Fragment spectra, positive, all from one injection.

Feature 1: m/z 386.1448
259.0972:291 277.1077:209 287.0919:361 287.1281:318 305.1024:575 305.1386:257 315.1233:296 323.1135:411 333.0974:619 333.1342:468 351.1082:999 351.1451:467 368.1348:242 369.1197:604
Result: Ion formula C17H24NO9+; adduct and structure open. It comes off at 3.0 min.

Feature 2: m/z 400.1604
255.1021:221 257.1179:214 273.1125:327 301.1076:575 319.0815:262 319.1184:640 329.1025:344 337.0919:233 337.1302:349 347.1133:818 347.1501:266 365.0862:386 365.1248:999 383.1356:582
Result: C18H26NO9+; most likely C18H22O9 as [M+NH4]+. No structure assigned. It comes off at 3.0 min.

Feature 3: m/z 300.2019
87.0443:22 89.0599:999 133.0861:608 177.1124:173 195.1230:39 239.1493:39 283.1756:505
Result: C12H26O7, seen as [M+NH4]+; assigned to Hexaethylene glycol, OCCOCCOCCOCCOCCOCCO. Class: Organooxygen compounds. It comes off at 3.0 min.
Ranked candidates for C12H26O7 [M+NH4]+: Hexaethylene glycol, OCCOCCOCCOCCOCCOCCO (95%) | not listed (5%)

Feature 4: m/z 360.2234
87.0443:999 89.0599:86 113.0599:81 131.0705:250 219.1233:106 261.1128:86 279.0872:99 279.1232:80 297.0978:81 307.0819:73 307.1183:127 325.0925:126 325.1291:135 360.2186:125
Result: Ion formula C14H34NO9+; adduct and structure open. Another ion of the same compound would help confirm this. It comes off at 3.0 min.

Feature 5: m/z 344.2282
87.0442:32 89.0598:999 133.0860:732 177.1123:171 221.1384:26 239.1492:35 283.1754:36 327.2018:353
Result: C14H30O8, seen as [M+NH4]+; assigned to heptaethylene glycol, OCCOCCOCCOCCOCCOCCOCCO. Class: Organooxygen compounds. It comes off at 3.2 min.
Ranked candidates for C14H30O8 [M+NH4]+: heptaethylene glycol, OCCOCCOCCOCCOCCOCCOCCO (96%) | not listed (4%)

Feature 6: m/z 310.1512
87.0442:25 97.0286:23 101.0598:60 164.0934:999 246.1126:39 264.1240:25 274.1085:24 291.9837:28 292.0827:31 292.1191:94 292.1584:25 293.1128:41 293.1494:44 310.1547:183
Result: Ion formula C13H20N5O4+; adduct and structure open. It comes off at 3.2 min.

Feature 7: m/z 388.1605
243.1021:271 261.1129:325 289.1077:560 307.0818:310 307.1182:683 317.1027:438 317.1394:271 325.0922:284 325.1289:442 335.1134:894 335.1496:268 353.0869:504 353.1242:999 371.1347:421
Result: C17H26NO9+; most likely C17H22O9 as [M+NH4]+. No structure assigned. Class: Prenol lipids. It comes off at 3.2 min.

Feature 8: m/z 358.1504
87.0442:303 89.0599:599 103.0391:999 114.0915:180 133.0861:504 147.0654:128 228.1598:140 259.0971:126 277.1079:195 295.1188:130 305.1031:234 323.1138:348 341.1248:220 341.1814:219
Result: Ion formula C16H24NO8+; adduct and structure open. It comes off at 3.2 min.

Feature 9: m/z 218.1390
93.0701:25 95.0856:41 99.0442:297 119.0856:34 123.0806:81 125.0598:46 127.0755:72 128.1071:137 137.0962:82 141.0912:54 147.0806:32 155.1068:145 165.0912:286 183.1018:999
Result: Ion formula C10H20NO4+; adduct and structure open. It comes off at 3.3 min.

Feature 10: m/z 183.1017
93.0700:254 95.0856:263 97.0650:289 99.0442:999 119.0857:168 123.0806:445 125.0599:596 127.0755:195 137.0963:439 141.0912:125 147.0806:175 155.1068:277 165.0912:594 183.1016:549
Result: Ion formula C10H15O3+; adduct and structure open. It comes off at 3.3 min.

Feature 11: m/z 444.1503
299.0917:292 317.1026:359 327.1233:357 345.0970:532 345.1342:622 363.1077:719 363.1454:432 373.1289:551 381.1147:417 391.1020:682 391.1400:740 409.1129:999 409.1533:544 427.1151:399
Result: C19H26NO11+; most likely C19H22O11 as [M+NH4]+. No structure assigned. It comes off at 3.3 min.

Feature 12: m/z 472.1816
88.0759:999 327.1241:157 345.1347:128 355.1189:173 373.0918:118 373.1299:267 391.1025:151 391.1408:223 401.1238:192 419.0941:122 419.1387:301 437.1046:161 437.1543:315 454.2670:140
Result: Ion formula C21H30NO11+; adduct and structure open. It comes off at 3.3 min.

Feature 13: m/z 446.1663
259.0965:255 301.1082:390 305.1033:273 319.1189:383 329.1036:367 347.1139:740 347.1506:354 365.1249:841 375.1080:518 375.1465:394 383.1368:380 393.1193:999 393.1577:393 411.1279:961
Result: C19H28NO11+; most likely C19H24O11 as [M+NH4]+. No structure assigned. It comes off at 3.4 min.

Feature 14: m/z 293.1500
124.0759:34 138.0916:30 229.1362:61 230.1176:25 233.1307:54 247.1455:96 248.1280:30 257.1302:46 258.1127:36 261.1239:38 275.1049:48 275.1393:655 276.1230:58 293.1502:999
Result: Ion formula C15H21N2O4+; adduct and structure open. It comes off at 3.5 min.

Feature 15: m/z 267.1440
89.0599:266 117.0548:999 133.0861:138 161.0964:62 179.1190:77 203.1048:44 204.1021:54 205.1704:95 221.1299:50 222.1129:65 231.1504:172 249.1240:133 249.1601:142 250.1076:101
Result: C11H23O7+; most likely C11H22O7 as [M+H]+. No structure assigned. Class: Carboxylic acids and derivatives. It comes off at 3.5 min.

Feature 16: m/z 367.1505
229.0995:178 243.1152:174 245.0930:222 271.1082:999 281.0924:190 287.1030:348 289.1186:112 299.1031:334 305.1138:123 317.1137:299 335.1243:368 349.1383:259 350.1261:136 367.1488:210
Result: C17H23N2O7+; most likely C17H22N2O7 as [M+H]+. No structure assigned. It comes off at 3.5 min.

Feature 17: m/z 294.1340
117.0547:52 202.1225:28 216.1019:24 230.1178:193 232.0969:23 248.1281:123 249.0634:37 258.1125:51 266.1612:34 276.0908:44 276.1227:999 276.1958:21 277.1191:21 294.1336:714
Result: C15H20NO5+; most likely C15H19NO5 as [M+H]+. No structure assigned. It comes off at 3.6 min.

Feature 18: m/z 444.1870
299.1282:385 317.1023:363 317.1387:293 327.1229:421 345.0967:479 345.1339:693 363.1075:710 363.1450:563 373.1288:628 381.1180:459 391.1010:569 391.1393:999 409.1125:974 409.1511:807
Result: C20H30NO10+; most likely C20H26O10 as [M+NH4]+. No structure assigned. It comes off at 3.6 min.

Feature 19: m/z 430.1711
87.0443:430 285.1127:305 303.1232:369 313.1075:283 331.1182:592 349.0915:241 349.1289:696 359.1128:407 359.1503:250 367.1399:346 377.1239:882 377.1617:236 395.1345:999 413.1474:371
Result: C19H28NO10+; most likely C19H24O10 as [M+NH4]+. No structure assigned. It comes off at 3.6 min.

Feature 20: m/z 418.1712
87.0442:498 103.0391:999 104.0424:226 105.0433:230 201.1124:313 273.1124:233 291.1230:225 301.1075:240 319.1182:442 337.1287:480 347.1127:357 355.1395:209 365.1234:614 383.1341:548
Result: Ion formula probably C18H28NO10+. It comes off at 3.7 min.

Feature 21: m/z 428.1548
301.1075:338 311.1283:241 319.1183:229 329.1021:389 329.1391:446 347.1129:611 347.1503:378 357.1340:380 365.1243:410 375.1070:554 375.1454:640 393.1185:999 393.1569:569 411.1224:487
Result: C19H26NO10+; most likely C19H22O10 as [M+NH4]+. No structure assigned. It comes off at 3.7 min.

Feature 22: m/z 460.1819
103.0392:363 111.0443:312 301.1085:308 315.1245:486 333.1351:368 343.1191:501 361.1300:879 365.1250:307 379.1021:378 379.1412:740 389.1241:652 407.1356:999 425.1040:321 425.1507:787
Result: Ion formula C20H30NO11+; adduct and structure open. It comes off at 3.7 min.

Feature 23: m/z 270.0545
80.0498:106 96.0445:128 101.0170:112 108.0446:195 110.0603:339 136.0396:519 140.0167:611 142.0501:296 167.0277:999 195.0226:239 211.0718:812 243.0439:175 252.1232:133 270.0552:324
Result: C10H12N3O4S+; most likely C10H11N3O4S as [M+H]+. No structure assigned. Class: Carboxylic acids and derivatives. It comes off at 3.7 min.

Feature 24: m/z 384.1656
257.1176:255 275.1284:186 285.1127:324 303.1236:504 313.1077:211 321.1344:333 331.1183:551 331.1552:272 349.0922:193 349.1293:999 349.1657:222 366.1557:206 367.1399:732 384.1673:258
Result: Ion formula C18H26NO8+; adduct and structure open. It comes off at 3.8 min.

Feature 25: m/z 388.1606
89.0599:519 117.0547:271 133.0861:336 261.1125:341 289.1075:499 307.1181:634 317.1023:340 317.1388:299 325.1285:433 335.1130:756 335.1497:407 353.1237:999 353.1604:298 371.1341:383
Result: C17H26NO9+; most likely C17H22O9 as [M+NH4]+. No structure assigned. Class: Prenol lipids. It comes off at 3.9 min.

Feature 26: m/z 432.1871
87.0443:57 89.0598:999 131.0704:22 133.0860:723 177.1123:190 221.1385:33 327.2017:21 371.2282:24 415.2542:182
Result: Ion formula probably C19H30NO10+. It comes off at 3.9 min.

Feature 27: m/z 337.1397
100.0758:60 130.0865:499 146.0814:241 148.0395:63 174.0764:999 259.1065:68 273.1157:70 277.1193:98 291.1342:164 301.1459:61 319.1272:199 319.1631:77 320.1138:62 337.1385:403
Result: Ion formula C16H21N2O6+; adduct and structure open. It comes off at 3.9 min.

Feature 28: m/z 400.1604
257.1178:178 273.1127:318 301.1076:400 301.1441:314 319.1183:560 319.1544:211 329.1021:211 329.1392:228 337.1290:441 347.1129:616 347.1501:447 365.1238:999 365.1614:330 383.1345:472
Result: C18H26NO9+; most likely C18H22O9 as [M+NH4]+. No structure assigned. It comes off at 3.9 min.

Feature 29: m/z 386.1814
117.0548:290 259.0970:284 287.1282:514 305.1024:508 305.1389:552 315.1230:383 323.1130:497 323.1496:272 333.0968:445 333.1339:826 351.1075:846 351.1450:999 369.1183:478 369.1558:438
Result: C18H28NO8+; most likely C18H24O8 as [M+NH4]+. No structure assigned. It comes off at 4.0 min.

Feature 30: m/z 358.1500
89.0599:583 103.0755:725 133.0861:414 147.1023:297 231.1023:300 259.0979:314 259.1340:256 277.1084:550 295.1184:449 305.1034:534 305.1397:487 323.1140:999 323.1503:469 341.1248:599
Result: C16H24NO8+; most likely C16H20O8 as [M+NH4]+. No structure assigned. It comes off at 4.0 min.

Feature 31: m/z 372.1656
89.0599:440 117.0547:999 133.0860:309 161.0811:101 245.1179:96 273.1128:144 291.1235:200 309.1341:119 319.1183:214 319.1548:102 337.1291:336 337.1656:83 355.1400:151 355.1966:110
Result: C17H26NO8+; most likely C17H22O8 as [M+NH4]+. No structure assigned. It comes off at 4.1 min.

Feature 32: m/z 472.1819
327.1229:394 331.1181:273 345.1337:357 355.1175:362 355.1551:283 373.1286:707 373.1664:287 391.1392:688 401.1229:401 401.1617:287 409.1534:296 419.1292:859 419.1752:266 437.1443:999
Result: C21H30NO11+; most likely C21H26O11 as [M+NH4]+. No structure assigned. It comes off at 4.1 min.

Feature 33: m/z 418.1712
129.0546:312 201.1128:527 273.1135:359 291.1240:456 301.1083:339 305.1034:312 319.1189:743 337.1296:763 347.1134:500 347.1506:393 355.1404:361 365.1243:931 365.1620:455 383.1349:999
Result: C18H28NO10+; most likely C18H24O10 as [M+NH4]+. No structure assigned. It comes off at 4.1 min.

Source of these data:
Source given for the study: environmental samples
Mass spectrometer: Q Exactive
Study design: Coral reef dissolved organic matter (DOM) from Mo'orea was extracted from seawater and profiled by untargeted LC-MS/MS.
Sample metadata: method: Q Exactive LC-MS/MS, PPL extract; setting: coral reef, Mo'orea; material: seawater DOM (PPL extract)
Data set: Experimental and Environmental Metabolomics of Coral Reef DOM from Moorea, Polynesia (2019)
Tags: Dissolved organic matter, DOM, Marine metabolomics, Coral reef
